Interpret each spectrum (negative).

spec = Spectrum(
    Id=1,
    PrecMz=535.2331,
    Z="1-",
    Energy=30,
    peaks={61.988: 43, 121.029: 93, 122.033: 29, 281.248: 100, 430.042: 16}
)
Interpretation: No confident match or formula. Eluted at 1.2 min.

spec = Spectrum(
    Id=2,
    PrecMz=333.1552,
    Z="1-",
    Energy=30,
    peaks={57.035: (31, "C3H5O-"), 59.014: (100, "C2H3O2-"), 87.009: (46, "C3H3O3-"), 95.050: (20, "C6H7O-"), 113.060: (28, "C6H9O2-"), 143.072: (20, "C7H11O3- (loss of C8H14O5)"), 182.880: 12, 333.154: (31, "precursor")}
)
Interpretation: The ion is C15H25O8-. Eluted at 1.2 min.

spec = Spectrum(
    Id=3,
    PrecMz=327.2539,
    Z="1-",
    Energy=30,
    peaks={59.014: (52, "C2H3O2-"), 97.066: (14, "C6H9O-"), 145.096: 16, 327.255: (100, "precursor")}
)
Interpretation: The ion is C19H35O4-. Eluted at 1.3 min.

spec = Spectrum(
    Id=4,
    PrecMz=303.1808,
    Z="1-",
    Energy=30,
    peaks={59.014: (100, "C2H3O2-"), 101.024: (19, "C4H5O3-"), 177.092: 16}
)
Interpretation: The ion is C15H27O6-. Eluted at 1.3 min.

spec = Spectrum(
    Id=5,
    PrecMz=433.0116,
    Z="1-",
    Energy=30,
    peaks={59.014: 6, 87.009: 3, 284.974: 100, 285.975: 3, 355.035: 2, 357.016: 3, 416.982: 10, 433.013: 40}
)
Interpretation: No confident match or formula. Eluted at 1.3 min.

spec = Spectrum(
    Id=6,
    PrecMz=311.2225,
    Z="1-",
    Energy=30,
    peaks={59.014: (63, "C2H3O2-"), 171.103: (22, "C9H15O3- (loss of C9H16O)"), 183.154: 21, 223.207: (21, "C15H27O- (loss of C3H4O3)"), 261.807: 18, 293.091: 27, 293.212: (19, "C18H29O3- (loss of H2O)"), 311.223: (100, "precursor")}
)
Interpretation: The ion is C18H31O4-. Eluted at 1.3 min.

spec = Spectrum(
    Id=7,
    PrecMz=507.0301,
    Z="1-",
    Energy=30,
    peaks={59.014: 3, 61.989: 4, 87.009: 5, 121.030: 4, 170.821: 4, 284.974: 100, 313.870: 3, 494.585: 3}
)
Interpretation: Not annotated. Eluted at 1.3 min.

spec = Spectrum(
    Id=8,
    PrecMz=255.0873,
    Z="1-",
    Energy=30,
    peaks={87.009: (100, "C3H3O3- (loss of C9H12O3)"), 97.066: (89, "C6H9O- (loss of C6H6O5)"), 173.044: 94}
)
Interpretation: The ion is C12H15O6-. Eluted at 1.3 min.

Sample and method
Organism or sample type: Caenorhabditis elegans
Instrument: Thermo Orbitrap ID-X Tribrid
Study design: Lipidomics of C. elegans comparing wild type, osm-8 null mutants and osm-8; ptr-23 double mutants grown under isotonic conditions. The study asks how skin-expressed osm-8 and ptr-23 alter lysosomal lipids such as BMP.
This injection: material: whole worms (day 1 adults); time: day 1 adult; medium: NGM plates with OP50, 51 mM NaCl; genotype: osm-8(dr170) ptr-23(dr180) double mutant; method: negative mode lipidomics, C18
Data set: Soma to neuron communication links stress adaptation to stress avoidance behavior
